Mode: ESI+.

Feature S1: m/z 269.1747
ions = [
    (57.0344, 40, "C3H5O+"),
    (67.0551, 76, "C5H7+"),
    (69.0707, 34, "C5H9+"),
    (79.0550, 51, "C6H7+"),
    (81.0706, 100, "C6H9+"),
    (93.0705, 75, "C7H9+"),
    (95.0861, 25, "C7H11+"),
    (107.0860, 40, "C8H11+"),
    (149.1326, 50, "C11H17+"),
    (269.1748, 53, "precursor")
]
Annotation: The ion is C15H25O4+. Collision energy 27.5.

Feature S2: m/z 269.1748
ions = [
    (57.0344, 38, "C3H5O+"),
    (67.0551, 81, "C5H7+"),
    (69.0707, 28, "C5H9+"),
    (79.0549, 45, "C6H7+"),
    (81.0706, 100, "C6H9+"),
    (91.0548, 30, "C7H7+"),
    (93.0704, 75, "C7H9+"),
    (107.0859, 32, "C8H11+"),
    (149.1326, 44, "C11H17+"),
    (269.1752, 59, "precursor")
]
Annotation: The ion is C15H25O4+. Collision energy 27.5.

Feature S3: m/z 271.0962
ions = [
    (133.0285, 5, "C8H5O2+"),
    (147.0440, 4),
    (186.0312, 19, "C11H6O3+•"),
    (187.0393, 5, "C11H7O3+"),
    (201.0547, 33, "C12H9O3+"),
    (205.0497, 4),
    (229.0497, 100, "C13H9O4+"),
    (243.0653, 9, "C14H11O4+"),
    (257.0684, 6),
    (271.0965, 46, "precursor")
]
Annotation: Ion C16H15O4+, likely [M+H]+ of C16H14O4; structure open. Collision energy 27.5.

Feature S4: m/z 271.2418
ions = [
    (81.0705, 21, "C6H9+"),
    (93.0704, 22, "C7H9+"),
    (95.0861, 20, "C7H11+"),
    (105.0703, 25, "C8H9+"),
    (107.0859, 20, "C8H11+"),
    (109.1015, 24, "C8H13+"),
    (119.0859, 18, "C9H11+"),
    (133.1013, 18, "C10H13+"),
    (147.1168, 20, "C11H15+"),
    (271.2419, 100, "precursor")
]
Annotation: The ion is C20H31+. Collision energy 27.5.

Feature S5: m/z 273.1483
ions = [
    (67.0550, 8, "C5H7+"),
    (81.0705, 11, "C6H9+"),
    (95.0497, 7, "C6H7O+"),
    (95.0860, 10, "C7H11+"),
    (109.1015, 18, "C8H13+"),
    (123.1170, 17, "C9H15+"),
    (147.0441, 9),
    (151.0389, 100, "C8H7O3+"),
    (153.0182, 18),
    (273.1481, 17, "precursor")
]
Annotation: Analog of Cannabidiorcol (C=C(C)C1CCC(C)=CC1c1c(O)cc(C)cc1O); mass difference +13.9793, +O -H2. So [M+H]+ of C17H20O3. The formula is firmer than the structure. Collision energy 27.5.

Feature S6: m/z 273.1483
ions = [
    (133.0285, 37, "C8H5O2+"),
    (135.0441, 14, "C8H7O2+"),
    (147.0441, 19, "C9H7O2+"),
    (151.0390, 16, "C8H7O3+"),
    (153.0183, 35),
    (177.0911, 10, "C11H13O2+"),
    (203.1066, 9, "C13H15O2+"),
    (213.0911, 22, "C14H13O2+"),
    (229.1223, 16, "C15H17O2+"),
    (273.1483, 100, "precursor")
]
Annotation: The ion is C17H21O3+. Collision energy 27.5.

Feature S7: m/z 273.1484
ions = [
    (77.0394, 15, "C6H5+"),
    (109.1016, 15, "C8H13+"),
    (133.0285, 70, "C8H5O2+"),
    (135.0440, 30, "C8H7O2+"),
    (147.0441, 27, "C9H7O2+"),
    (151.0390, 82, "C8H7O3+"),
    (153.0183, 40),
    (177.0912, 20, "C11H13O2+"),
    (203.1065, 17, "C13H15O2+"),
    (273.1486, 100, "precursor")
]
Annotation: The ion is C17H21O3+. Collision energy 27.5.

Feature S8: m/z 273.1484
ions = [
    (77.0393, 12, "C6H5+"),
    (95.0860, 14, "C7H11+"),
    (109.1015, 21, "C8H13+"),
    (123.1171, 13, "C9H15+"),
    (133.0285, 48, "C8H5O2+"),
    (135.0441, 18, "C8H7O2+"),
    (151.0390, 100, "C8H7O3+"),
    (177.0911, 12, "C11H13O2+"),
    (203.1066, 11, "C13H15O2+"),
    (273.1485, 81, "precursor")
]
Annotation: The ion is C17H21O3+. Collision energy 27.5.

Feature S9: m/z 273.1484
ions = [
    (155.0855, 6, "C12H11+"),
    (183.0806, 7, "C13H11O+"),
    (186.0676, 17, "C12H10O2+•"),
    (187.0754, 30, "C12H11O2+"),
    (188.0831, 7, "C12H12O2+•"),
    (201.0911, 43, "C13H13O2+"),
    (240.1145, 5, "C16H16O2+•"),
    (255.1381, 7, "C17H19O2+"),
    (258.1251, 12, "C16H18O3+•"),
    (273.1484, 100, "precursor")
]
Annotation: The ion is C17H21O3+. Collision energy 27.5.

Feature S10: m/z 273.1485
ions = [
    (91.0548, 6, "C7H7+"),
    (93.0704, 5, "C7H9+"),
    (95.0497, 6, "C6H7O+"),
    (107.0495, 5, "C7H7O+"),
    (163.0390, 26, "C9H7O3+"),
    (185.0962, 9, "C13H13O+"),
    (229.1223, 30, "C15H17O2+"),
    (243.1381, 5, "C16H19O2+"),
    (255.1378, 5, "C17H19O2+"),
    (273.1484, 100, "precursor")
]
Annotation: The ion is C17H21O3+. Collision energy 27.5.

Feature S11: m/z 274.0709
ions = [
    (151.0389, 4, "C8H7O3+"),
    (152.0424, 4),
    (185.0472, 2),
    (228.0655, 5, "C13H10NO3+"),
    (230.0450, 5, "C12H8NO4+"),
    (231.0523, 3),
    (256.0606, 2),
    (259.0475, 100, "C13H9NO5+•"),
    (260.0507, 2),
    (274.0710, 69, "precursor")
]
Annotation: Ion C14H12NO5+, likely [M+H]+ of C14H11NO5; structure open. Collision energy 27.5.

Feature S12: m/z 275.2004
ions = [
    (79.0549, 47, "C6H7+"),
    (81.0706, 48, "C6H9+"),
    (85.0654, 37, "C5H9O+"),
    (93.0705, 34, "C7H9+"),
    (95.0861, 57, "C7H11+"),
    (107.0859, 37, "C8H11+"),
    (109.1016, 48, "C8H13+"),
    (121.1014, 48, "C9H13+"),
    (137.0961, 100, "C9H13O+"),
    (275.2007, 69, "precursor")
]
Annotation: The ion is C18H27O2+. Collision energy 27.5.
Candidates for C18H26O2 [M+H]+, with the chance of each: 0.06 CC(=O)CCC=C(C)C=CC1C(C)=CC(=O)CC1(C)C | 0.04 CC(=O)C=CC=C(C)C=CC1=C(C)C(O)CCC1(C)C | 0.04 CC(=O)C=CC=C(C)C=CC12OC1(C)CCCC2(C)C | 0.86 not listed

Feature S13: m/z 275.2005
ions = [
    (79.0549, 37, "C6H7+"),
    (85.0654, 43, "C5H9O+"),
    (105.0703, 25, "C8H9+"),
    (107.0859, 27, "C8H11+"),
    (109.1015, 24, "C8H13+"),
    (119.0857, 33, "C9H11+"),
    (121.1014, 39, "C9H13+"),
    (137.0961, 81, "C9H13O+"),
    (173.1325, 30, "C13H17+"),
    (275.2005, 100, "precursor")
]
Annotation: The ion is C18H27O2+. Collision energy 27.5.
Candidates for C18H26O2 [M+H]+, with the chance of each: 0.06 CC(=O)CCC=C(C)C=CC1C(C)=CC(=O)CC1(C)C | 0.04 CC(=O)C=CC=C(C)C=CC1=C(C)C(O)CCC1(C)C | 0.04 CC(=O)C=CC=C(C)C=CC12OC1(C)CCCC2(C)C | 0.86 not listed

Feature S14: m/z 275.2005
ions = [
    (67.0550, 23, "C5H7+"),
    (79.0549, 26, "C6H7+"),
    (81.0705, 44, "C6H9+"),
    (91.0548, 58, "C7H7+"),
    (93.0704, 25, "C7H9+"),
    (105.0703, 100, "C8H9+"),
    (119.0858, 44, "C9H11+"),
    (131.0856, 22, "C10H11+"),
    (133.1012, 54, "C10H13+"),
    (275.2005, 96, "precursor")
]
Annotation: The ion is C18H27O2+. Likely class: Fatty Acyls. Collision energy 27.5.

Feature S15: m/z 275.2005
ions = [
    (79.0549, 14, "C6H7+"),
    (91.0548, 34, "C7H7+"),
    (93.0704, 14, "C7H9+"),
    (105.0703, 47, "C8H9+"),
    (119.0857, 36, "C9H11+"),
    (133.1013, 27, "C10H13+"),
    (145.1012, 13, "C11H13+"),
    (147.1168, 26, "C11H15+"),
    (159.1169, 14, "C12H15+"),
    (275.2006, 100, "precursor")
]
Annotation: The ion is C18H27O2+. Likely class: Fatty Acyls. Collision energy 27.5.

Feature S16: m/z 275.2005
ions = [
    (67.0551, 20, "C5H7+"),
    (79.0549, 19, "C6H7+"),
    (81.0706, 27, "C6H9+"),
    (91.0548, 37, "C7H7+"),
    (105.0703, 49, "C8H9+"),
    (119.0858, 36, "C9H11+"),
    (133.1013, 32, "C10H13+"),
    (147.1169, 21, "C11H15+"),
    (151.0392, 21),
    (275.2005, 100, "precursor")
]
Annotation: The ion is C18H27O2+. Likely class: Fatty Acyls. Collision energy 27.5.

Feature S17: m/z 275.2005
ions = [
    (79.0549, 22, "C6H7+"),
    (81.0705, 38, "C6H9+"),
    (91.0548, 50, "C7H7+"),
    (93.0704, 20, "C7H9+"),
    (105.0703, 100, "C8H9+"),
    (119.0858, 38, "C9H11+"),
    (131.0857, 21, "C10H11+"),
    (133.1012, 57, "C10H13+"),
    (147.1168, 22, "C11H15+"),
    (275.2006, 79, "precursor")
]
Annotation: The ion is C18H27O2+. Likely class: Fatty Acyls. Collision energy 27.5.

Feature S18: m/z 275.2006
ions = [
    (67.0551, 21, "C5H7+"),
    (79.0549, 20, "C6H7+"),
    (81.0706, 22, "C6H9+"),
    (91.0548, 40, "C7H7+"),
    (93.0705, 22, "C7H9+"),
    (105.0703, 56, "C8H9+"),
    (119.0859, 30, "C9H11+"),
    (133.1013, 35, "C10H13+"),
    (147.1169, 21, "C11H15+"),
    (275.2007, 100, "precursor")
]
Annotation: The ion is C18H27O2+. Likely class: Fatty Acyls. Collision energy 27.5.

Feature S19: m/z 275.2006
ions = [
    (67.0550, 24, "C5H7+"),
    (79.0549, 24, "C6H7+"),
    (81.0705, 29, "C6H9+"),
    (91.0548, 42, "C7H7+"),
    (93.0704, 24, "C7H9+"),
    (105.0703, 55, "C8H9+"),
    (119.0858, 36, "C9H11+"),
    (133.1013, 45, "C10H13+"),
    (147.1169, 20, "C11H15+"),
    (275.2006, 100, "precursor")
]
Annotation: The ion is C18H27O2+. Likely class: Fatty Acyls. Collision energy 27.5.

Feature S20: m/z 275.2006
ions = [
    (67.0551, 18, "C5H7+"),
    (79.0549, 22, "C6H7+"),
    (81.0706, 26, "C6H9+"),
    (91.0548, 32, "C7H7+"),
    (93.0705, 18, "C7H9+"),
    (105.0703, 45, "C8H9+"),
    (119.0859, 29, "C9H11+"),
    (133.1013, 28, "C10H13+"),
    (147.1168, 16, "C11H15+"),
    (275.2007, 100, "precursor")
]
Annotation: The ion is C18H27O2+. Likely class: Fatty Acyls. Collision energy 27.5.

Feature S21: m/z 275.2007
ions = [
    (79.0549, 28, "C6H7+"),
    (81.0706, 34, "C6H9+"),
    (91.0548, 40, "C7H7+"),
    (93.0705, 27, "C7H9+"),
    (105.0703, 60, "C8H9+"),
    (119.0859, 35, "C9H11+"),
    (133.1014, 39, "C10H13+"),
    (147.1169, 27, "C11H15+"),
    (151.0390, 41),
    (275.2016, 100, "precursor")
]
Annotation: The ion is C18H27O2+. Collision energy 27.5.

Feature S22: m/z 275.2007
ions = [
    (67.0551, 17, "C5H7+"),
    (81.0706, 27, "C6H9+"),
    (91.0549, 21, "C7H7+"),
    (93.0704, 24, "C7H9+"),
    (95.0861, 22, "C7H11+"),
    (105.0703, 33, "C8H9+"),
    (107.0860, 20, "C8H11+"),
    (119.0859, 22, "C9H11+"),
    (133.1013, 20, "C10H13+"),
    (275.2007, 100, "precursor")
]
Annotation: The ion is C18H27O2+. Likely class: Fatty Acyls. Collision energy 27.5.

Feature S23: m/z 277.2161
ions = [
    (67.0550, 43, "C5H7+"),
    (79.0549, 63, "C6H7+"),
    (81.0705, 51, "C6H9+"),
    (91.0548, 29, "C7H7+"),
    (93.0704, 97, "C7H9+"),
    (95.0861, 37, "C7H11+"),
    (107.0859, 60, "C8H11+"),
    (121.1015, 47, "C9H13+"),
    (135.1169, 58, "C10H15+"),
    (277.2164, 100, "precursor")
]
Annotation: The ion is C18H29O2+. Collision energy 27.5.

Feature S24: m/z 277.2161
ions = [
    (67.0551, 32, "C5H7+"),
    (79.0550, 70, "C6H7+"),
    (81.0706, 33, "C6H9+"),
    (91.0549, 26, "C7H7+"),
    (93.0705, 100, "C7H9+"),
    (95.0862, 23, "C7H11+"),
    (107.0860, 49, "C8H11+"),
    (121.1015, 39, "C9H13+"),
    (135.1170, 45, "C10H15+"),
    (277.2163, 45, "precursor")
]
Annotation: The ion is C18H29O2+. Likely class: Fatty Acyls. Collision energy 27.5.

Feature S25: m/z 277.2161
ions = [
    (57.0708, 47, "C4H9+"),
    (79.0549, 27, "C6H7+"),
    (81.0705, 17, "C6H9+"),
    (93.0704, 41, "C7H9+"),
    (107.0859, 19, "C8H11+"),
    (121.1014, 18, "C9H13+"),
    (179.1067, 28, "C11H15O2+"),
    (235.1693, 100, "C15H23O2+"),
    (241.0859, 17),
    (277.2153, 27, "precursor")
]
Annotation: The ion is C18H29O2+. Collision energy 27.5.

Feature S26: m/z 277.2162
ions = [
    (67.0551, 42, "C5H7+"),
    (79.0549, 61, "C6H7+"),
    (81.0705, 52, "C6H9+"),
    (91.0548, 32, "C7H7+"),
    (93.0704, 100, "C7H9+"),
    (95.0861, 35, "C7H11+"),
    (107.0860, 49, "C8H11+"),
    (121.1014, 40, "C9H13+"),
    (135.1169, 44, "C10H15+"),
    (277.2162, 90, "precursor")
]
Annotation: The ion is C18H29O2+. Collision energy 27.5.

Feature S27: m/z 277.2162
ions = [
    (67.0550, 43, "C5H7+"),
    (79.0549, 63, "C6H7+"),
    (81.0706, 57, "C6H9+"),
    (91.0548, 31, "C7H7+"),
    (93.0704, 100, "C7H9+"),
    (95.0861, 39, "C7H11+"),
    (107.0859, 55, "C8H11+"),
    (121.1014, 43, "C9H13+"),
    (135.1169, 57, "C10H15+"),
    (277.2161, 96, "precursor")
]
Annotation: The ion is C18H29O2+. Collision energy 27.5.

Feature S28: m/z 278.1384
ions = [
    (72.0088, 15, "C2H2NO2+"),
    (133.0285, 31, "C8H5O2+"),
    (135.0441, 76, "C8H7O2+"),
    (147.0804, 14, "C10H11O+"),
    (151.0390, 54, "C8H7O3+"),
    (178.0499, 92, "C9H8NO3+"),
    (215.1068, 17, "C14H15O2+"),
    (233.1172, 100, "C14H17O3+"),
    (260.1283, 24, "C15H18NO3+"),
    (278.1387, 34, "precursor")
]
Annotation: The ion is C15H20NO4+. Collision energy 27.5.

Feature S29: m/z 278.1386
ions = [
    (72.0088, 16, "C2H2NO2+"),
    (133.0285, 36, "C8H5O2+"),
    (135.0442, 80, "C8H7O2+"),
    (147.0805, 16, "C10H11O+"),
    (151.0391, 51, "C8H7O3+"),
    (178.0500, 93, "C9H8NO3+"),
    (215.1067, 20, "C14H15O2+"),
    (233.1172, 100, "C14H17O3+"),
    (260.1281, 20, "C15H18NO3+"),
    (278.1390, 31, "precursor")
]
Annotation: The ion is C15H20NO4+. Collision energy 27.5.

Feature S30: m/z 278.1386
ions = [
    (107.0497, 15, "C7H7O+"),
    (133.0285, 36, "C8H5O2+"),
    (135.0441, 99, "C8H7O2+"),
    (147.0804, 17, "C10H11O+"),
    (151.0390, 61, "C8H7O3+"),
    (178.0499, 100, "C9H8NO3+"),
    (215.1066, 23, "C14H15O2+"),
    (233.1172, 93, "C14H17O3+"),
    (260.1285, 23, "C15H18NO3+"),
    (278.1386, 39, "precursor")
]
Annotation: The ion is C15H20NO4+. Collision energy 27.5.

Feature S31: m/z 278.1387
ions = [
    (133.0285, 33, "C8H5O2+"),
    (135.0443, 21, "C8H7O2+"),
    (145.0649, 9, "C10H9O+"),
    (147.0442, 8, "C9H7O2+"),
    (147.0805, 9, "C10H11O+"),
    (151.0391, 50, "C8H7O3+"),
    (178.0500, 17, "C9H8NO3+"),
    (215.1064, 12, "C14H15O2+"),
    (233.1174, 100, "C14H17O3+"),
    (278.1395, 10, "precursor")
]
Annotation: The ion is C15H20NO4+. Collision energy 27.5.

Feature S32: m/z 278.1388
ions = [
    (113.0601, 62, "C6H9O2+"),
    (133.0286, 35, "C8H5O2+"),
    (135.0442, 86, "C8H7O2+"),
    (148.0756, 17, "C9H10NO+"),
    (151.0390, 59, "C8H7O3+"),
    (178.0500, 98, "C9H8NO3+"),
    (215.1070, 20, "C14H15O2+"),
    (233.1172, 100, "C14H17O3+"),
    (260.1289, 19, "C15H18NO3+"),
    (278.1387, 33, "precursor")
]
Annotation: The ion is C15H20NO4+. Collision energy 27.5.

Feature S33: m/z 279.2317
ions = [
    (67.0550, 99, "C5H7+"),
    (69.0706, 10, "C5H9+"),
    (79.0549, 14, "C6H7+"),
    (81.0705, 100, "C6H9+"),
    (93.0704, 14, "C7H9+"),
    (95.0860, 82, "C7H11+"),
    (109.1015, 47, "C8H13+"),
    (123.1170, 23, "C9H15+"),
    (149.0233, 15),
    (279.2318, 38, "precursor")
]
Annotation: The ion is C18H31O2+. Likely class: Fatty Acyls. Collision energy 27.5.

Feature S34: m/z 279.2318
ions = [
    (67.0551, 99, "C5H7+"),
    (79.0549, 14, "C6H7+"),
    (81.0706, 100, "C6H9+"),
    (93.0704, 14, "C7H9+"),
    (95.0861, 82, "C7H11+"),
    (109.1016, 47, "C8H13+"),
    (123.1171, 25, "C9H15+"),
    (137.1326, 10, "C10H17+"),
    (149.0235, 22),
    (279.2313, 39, "precursor")
]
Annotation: The ion is C18H31O2+. Likely class: Fatty Acyls. Collision energy 27.5.

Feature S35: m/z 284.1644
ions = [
    (168.0810, 23, "C12H10N+"),
    (180.0804, 9, "C13H10N+"),
    (181.0886, 100, "C13H11N+•"),
    (182.0965, 8, "C13H12N+"),
    (194.0966, 9, "C14H12N+"),
    (196.1121, 74, "C14H14N+"),
    (224.1069, 26, "C15H14NO+"),
    (238.1589, 21, "C17H20N+"),
    (248.1437, 6, "C18H18N+"),
    (266.1539, 48, "C18H20NO+")
]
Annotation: Ion C18H22NO2+, likely [M+H]+ of C18H21NO2; structure open. Collision energy 27.5.

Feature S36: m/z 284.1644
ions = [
    (168.0809, 25, "C12H10N+"),
    (180.0805, 8, "C13H10N+"),
    (181.0886, 100, "C13H11N+•"),
    (182.0965, 9, "C13H12N+"),
    (194.0967, 8, "C14H12N+"),
    (196.1122, 72, "C14H14N+"),
    (224.1070, 28, "C15H14NO+"),
    (238.1591, 21, "C17H20N+"),
    (266.1540, 50, "C18H20NO+"),
    (284.1642, 6, "precursor")
]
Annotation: Ion C18H22NO2+, likely [M+H]+ of C18H21NO2; structure open. Collision energy 27.5.

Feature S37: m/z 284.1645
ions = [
    (146.0600, 9, "C9H8NO+"),
    (168.0809, 16, "C12H10N+"),
    (180.0805, 9, "C13H10N+"),
    (181.0887, 100, "C13H11N+•"),
    (194.0965, 7, "C14H12N+"),
    (196.1123, 64, "C14H14N+"),
    (224.1072, 19, "C15H14NO+"),
    (238.1592, 15, "C17H20N+"),
    (266.1542, 32, "C18H20NO+"),
    (284.1648, 7, "precursor")
]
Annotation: Ion C18H22NO2+, likely [M+H]+ of C18H21NO2; structure open. Collision energy 27.5.

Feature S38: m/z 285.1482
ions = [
    (69.0707, 20, "C5H9+"),
    (159.0442, 24, "C10H7O2+"),
    (175.0391, 100, "C10H7O3+"),
    (187.0392, 18, "C11H7O3+"),
    (201.0546, 25, "C12H9O3+"),
    (215.0703, 37, "C13H11O3+"),
    (217.0860, 20, "C13H13O3+"),
    (242.0574, 30),
    (243.1017, 22, "C15H15O3+"),
    (285.1474, 22, "precursor")
]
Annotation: The ion is C18H21O3+. Collision energy 27.5.
Candidates for C18H20O3 [M+H]+, with the chance of each: 0.12 8-(3,6-dimethylhepta-2,5-dienyl)-7-hydroxychromen-2-one, CC(C)=CCC(C)=CCc1c(O)ccc2ccc(=O)oc12 | 0.88 not listed

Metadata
Source given for the study: Citrus trifoliata
Acquired on: Q Exactive
Study: Reference metabolome of Citrus trifoliata, several tissues, redundant spectra removed
